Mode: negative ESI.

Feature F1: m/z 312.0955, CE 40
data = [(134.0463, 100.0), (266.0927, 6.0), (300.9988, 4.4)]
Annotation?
The ion is C11H14N5O6-. (p = 0.97). Retention 196 s.
Peaks:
134.0463 = C5H4N5-

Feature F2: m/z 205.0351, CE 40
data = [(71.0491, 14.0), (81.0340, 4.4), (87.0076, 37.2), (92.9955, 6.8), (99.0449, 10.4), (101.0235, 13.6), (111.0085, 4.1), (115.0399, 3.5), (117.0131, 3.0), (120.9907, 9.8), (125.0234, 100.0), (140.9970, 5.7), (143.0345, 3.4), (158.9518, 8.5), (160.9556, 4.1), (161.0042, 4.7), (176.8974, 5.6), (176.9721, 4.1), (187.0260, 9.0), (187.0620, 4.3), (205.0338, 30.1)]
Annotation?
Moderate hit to 2-methylcitrate, CC(C(=O)O)C(O)(CC(=O)O)C(=O)O; C7H10O7 as [M-H]-. The formula is firmer than the structure. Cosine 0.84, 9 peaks. Retention 208 s.
Peaks:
71.0491 = C4H7O-
81.0340 = C5H5O-
87.0076 = C3H3O3-
99.0449 = C5H7O2-
101.0235 = C4H5O3-
125.0234 = C6H5O3- (CH4O4 lost)
143.0345 = C6H7O4- (CH2O3 lost)
205.0338 = precursor

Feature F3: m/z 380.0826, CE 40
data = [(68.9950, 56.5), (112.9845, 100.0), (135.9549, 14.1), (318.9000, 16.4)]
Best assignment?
The ion is C12H15N5NaO8-. This ion alone may not settle the call. (p = 0.94). Retention 214 s.
Peaks:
68.9950 = CH2NaO2-
112.9845 = C2H2NaO4-

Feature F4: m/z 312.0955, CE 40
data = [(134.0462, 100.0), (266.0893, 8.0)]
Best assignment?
The ion is C11H14N5O6-. (p = 0.99). Retention 216 s.
Peaks:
134.0462 = C5H4N5-

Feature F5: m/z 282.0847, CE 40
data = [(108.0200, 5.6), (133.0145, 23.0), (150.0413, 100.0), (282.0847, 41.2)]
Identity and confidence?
[M-H]-, C10H13N5O5, c1(O)nc(=N)[nH]c2c1ncn2C1OC(CO)C(O)C1O, Guanosine [level 2]. Retention 225 s.
Peaks:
108.0200 = C4H2N3O-
150.0413 = C5H4N5O- (piece *n1cnc2c(O)nc(=N)[nH]c21)
282.0847 = precursor

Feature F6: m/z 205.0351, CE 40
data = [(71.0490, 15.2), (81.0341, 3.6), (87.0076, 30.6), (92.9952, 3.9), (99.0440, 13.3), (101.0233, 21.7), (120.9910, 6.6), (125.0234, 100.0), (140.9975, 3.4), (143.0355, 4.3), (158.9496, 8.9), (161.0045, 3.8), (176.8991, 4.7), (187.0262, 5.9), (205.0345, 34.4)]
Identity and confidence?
Level 2: 2-methylcitrate | C7H10O7 | [M-H]- | CC(C(=O)O)C(O)(CC(=O)O)C(=O)O. (Organic acids and derivatives / Carboxylic acids and derivatives). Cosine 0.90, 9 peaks. Retention 228 s.
Peaks:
71.0490 = C4H7O-
81.0341 = C5H5O-
87.0076 = C3H3O3-
99.0440 = C5H7O2-
101.0233 = C4H5O3-
125.0234 = C6H5O3- (CH4O4 lost)
205.0345 = precursor

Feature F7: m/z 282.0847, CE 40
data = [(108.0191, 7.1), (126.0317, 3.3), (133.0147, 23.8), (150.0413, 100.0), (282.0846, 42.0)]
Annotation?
Level 2: Guanosine | C10H13N5O5 | [M-H]- | N=c1nc(O)c2ncn(C3OC(CO)C(O)C3O)c2[nH]1. Belongs to Nucleosides, nucleotides, and analogues / Purine nucleosides. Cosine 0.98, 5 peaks. Retention 235 s.
Peaks:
108.0191 = C4H2N3O-
150.0413 = C5H4N5O- (piece *n1cnc2c(O)nc(=N)[nH]c21)
282.0846 = precursor

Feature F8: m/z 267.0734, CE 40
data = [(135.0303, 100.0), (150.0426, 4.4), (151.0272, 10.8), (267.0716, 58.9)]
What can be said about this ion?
The ion is C10H11N4O5-. (p = 1.00). Retention 240 s.
Peaks:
135.0303 = C5H3N4O-
151.0272 = C7H5NO3-•
267.0716 = precursor

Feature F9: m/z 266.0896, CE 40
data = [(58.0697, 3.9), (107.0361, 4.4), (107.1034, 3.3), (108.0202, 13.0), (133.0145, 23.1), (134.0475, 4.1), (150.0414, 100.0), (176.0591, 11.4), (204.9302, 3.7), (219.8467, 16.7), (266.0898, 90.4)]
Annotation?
C10H13N5O4, seen as [M-H]-. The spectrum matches 2'-Deoxyguanosine, N=c1nc(O)c2ncn(C3CC(O)C(CO)O3)c2[nH]1 (MSI level 2). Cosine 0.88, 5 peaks. Retention 265 s.
Peaks:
107.0361 = C4H3N4-
108.0202 = C4H2N3O-
150.0414 = C5H4N5O- (piece *n1cnc2c(O)nc(=N)[nH]c21)
266.0898 = precursor

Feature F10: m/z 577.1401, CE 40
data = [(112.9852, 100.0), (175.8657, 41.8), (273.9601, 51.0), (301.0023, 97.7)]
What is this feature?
The ion is C21H28F3O15-. This ion alone may not settle the call. (p = 0.91). Retention 284 s.
Peaks:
112.9852 = C2F3O2-

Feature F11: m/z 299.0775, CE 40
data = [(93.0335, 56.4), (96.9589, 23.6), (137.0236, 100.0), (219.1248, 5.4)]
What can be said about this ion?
Likely formula C13H16O8 ([M-H]-, ion C13H15O8-). (p = 0.77). Retention 290 s.
Peaks:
93.0335 = C6H5O-
137.0236 = C7H5O3-

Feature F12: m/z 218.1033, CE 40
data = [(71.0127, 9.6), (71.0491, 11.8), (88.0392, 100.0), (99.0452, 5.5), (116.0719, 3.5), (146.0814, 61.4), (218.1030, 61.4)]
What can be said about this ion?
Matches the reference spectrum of pantothenic acid. Formula C9H17NO5, ion [M-H]-, structure CC(C)(CO)C(O)C(=O)NCCC(=O)O. Class: Organic oxygen compounds / Organooxygen compounds. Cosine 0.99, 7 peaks. Retention 296 s.
Peaks:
71.0127 = C3H3O2-
71.0491 = C4H7O- (piece *C(C)(C)CO)
88.0392 = C3H6NO2-
99.0452 = C5H7O2-
146.0814 = C6H12NO3- (piece *NC(=O)C(O)C(C)(C)CO)
218.1030 = precursor

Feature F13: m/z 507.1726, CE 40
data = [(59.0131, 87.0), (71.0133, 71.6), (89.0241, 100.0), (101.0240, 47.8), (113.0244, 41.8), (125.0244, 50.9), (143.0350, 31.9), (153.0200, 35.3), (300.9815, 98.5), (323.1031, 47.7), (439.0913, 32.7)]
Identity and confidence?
The ion is C21H31O14-. (p = 0.93). Retention 301 s.
Peaks:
59.0131 = C2H3O2-
71.0133 = C3H3O2-
89.0241 = C3H5O3-
101.0240 = C4H5O3-
113.0244 = C5H5O3-
125.0244 = C6H5O3-

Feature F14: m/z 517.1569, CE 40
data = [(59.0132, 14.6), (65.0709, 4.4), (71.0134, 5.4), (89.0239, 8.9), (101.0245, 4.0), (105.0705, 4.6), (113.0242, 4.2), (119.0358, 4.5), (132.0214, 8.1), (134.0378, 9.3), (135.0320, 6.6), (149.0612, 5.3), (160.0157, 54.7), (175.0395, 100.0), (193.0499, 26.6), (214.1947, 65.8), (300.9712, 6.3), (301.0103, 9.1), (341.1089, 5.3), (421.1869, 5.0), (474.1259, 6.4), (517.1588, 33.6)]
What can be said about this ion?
The ion is C22H29O14-. Likely class: Cinnamic acids and derivatives. (p = 1.00). Retention 303 s.
Peaks:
59.0132 = C2H3O2-
71.0134 = C3H3O2-
89.0239 = C3H5O3-
101.0245 = C4H5O3-
105.0705 = C8H9-
113.0242 = C5H5O3-
175.0395 = C10H7O3-
193.0499 = C10H9O4-

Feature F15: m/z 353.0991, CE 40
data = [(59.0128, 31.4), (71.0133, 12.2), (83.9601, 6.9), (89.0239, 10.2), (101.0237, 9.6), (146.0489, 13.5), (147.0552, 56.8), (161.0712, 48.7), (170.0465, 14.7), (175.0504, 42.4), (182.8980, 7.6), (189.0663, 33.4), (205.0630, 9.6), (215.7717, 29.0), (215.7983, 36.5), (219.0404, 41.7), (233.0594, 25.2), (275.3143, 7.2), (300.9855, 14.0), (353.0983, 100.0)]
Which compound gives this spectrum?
The ion is C15H17N2O8-. Likely class: Diazanaphthalenes. (p = 0.95). Retention 304 s.
Peaks:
59.0128 = C2H3O2-
71.0133 = C3H3O2-
89.0239 = C3H5O3-
101.0237 = C4H5O3-
147.0552 = C8H7N2O-
161.0712 = C9H9N2O-
170.0465 = C10H6N2O-•
175.0504 = C9H7N2O2-
189.0663 = C10H9N2O2-
219.0404 = C10H7N2O4-
353.0983 = precursor

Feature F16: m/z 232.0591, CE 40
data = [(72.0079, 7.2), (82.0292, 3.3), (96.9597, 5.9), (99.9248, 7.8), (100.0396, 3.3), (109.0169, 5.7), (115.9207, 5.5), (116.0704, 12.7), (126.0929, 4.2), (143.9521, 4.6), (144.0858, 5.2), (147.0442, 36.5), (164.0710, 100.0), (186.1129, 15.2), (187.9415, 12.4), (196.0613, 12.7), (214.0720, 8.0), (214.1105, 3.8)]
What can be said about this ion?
[M-H+HCOONa]- of C9H11NO2: Phenylalanine, NC(Cc1ccccc1)C(=O)O. This ion alone may not settle the call. (p = 0.90). Retention 305 s.
Peaks:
72.0079 = C2H2NO2-
147.0442 = C9H7O2- (piece *C(Cc1ccccc1)C(=O)O)
164.0710 = C9H10NO2- (CHNaO2 lost)

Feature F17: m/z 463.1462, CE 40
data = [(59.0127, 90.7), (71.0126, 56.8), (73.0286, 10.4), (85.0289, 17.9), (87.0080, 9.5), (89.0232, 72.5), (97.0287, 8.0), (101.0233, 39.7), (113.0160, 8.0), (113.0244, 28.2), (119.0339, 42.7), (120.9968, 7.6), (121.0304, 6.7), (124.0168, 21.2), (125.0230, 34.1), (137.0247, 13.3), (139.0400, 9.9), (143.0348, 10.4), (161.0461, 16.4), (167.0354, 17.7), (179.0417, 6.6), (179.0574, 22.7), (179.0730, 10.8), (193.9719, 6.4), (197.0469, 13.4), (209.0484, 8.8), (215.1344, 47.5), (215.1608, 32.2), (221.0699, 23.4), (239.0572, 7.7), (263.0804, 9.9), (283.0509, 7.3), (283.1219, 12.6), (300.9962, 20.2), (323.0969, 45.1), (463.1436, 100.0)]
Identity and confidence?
The ion is C19H27O13-. (p = 1.00). Retention 305 s.
Peaks:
59.0127 = C2H3O2-
71.0126 = C3H3O2-
73.0286 = C3H5O2-
85.0289 = C4H5O2-
87.0080 = C3H3O3-
89.0232 = C3H5O3-
97.0287 = C5H5O2-
101.0233 = C4H5O3-
113.0244 = C5H5O3-
119.0339 = C4H7O4-
125.0230 = C6H5O3-
143.0348 = C6H7O4-
323.0969 = C12H19O10-
463.1436 = precursor

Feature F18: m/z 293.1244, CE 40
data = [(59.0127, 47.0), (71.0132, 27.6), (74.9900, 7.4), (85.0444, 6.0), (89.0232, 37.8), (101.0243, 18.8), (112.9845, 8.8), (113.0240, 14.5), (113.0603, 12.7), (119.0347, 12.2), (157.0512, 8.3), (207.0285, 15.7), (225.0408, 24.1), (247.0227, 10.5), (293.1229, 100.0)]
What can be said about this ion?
The ion is C12H21O8-. (p = 1.00). Retention 306 s.
Peaks:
59.0127 = C2H3O2-
71.0132 = C3H3O2-
89.0232 = C3H5O3-
101.0243 = C4H5O3-
113.0240 = C5H5O3-
113.0603 = C6H9O2-
119.0347 = C4H7O4-
293.1229 = precursor

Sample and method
Species: Triticum aestivum
MS platform: Thermo Q Exactive HF-X Orbitrap
Extract: 80% methanol
Method: negative polarity, C18
Strain: Zhengmai 7698
Material: grain
Sample: cultivar: ZM7698; chromatography: Reversed phase; Thermo Hypersil GOLD C18 (100 x 2.1mm, 1.9um)
Title: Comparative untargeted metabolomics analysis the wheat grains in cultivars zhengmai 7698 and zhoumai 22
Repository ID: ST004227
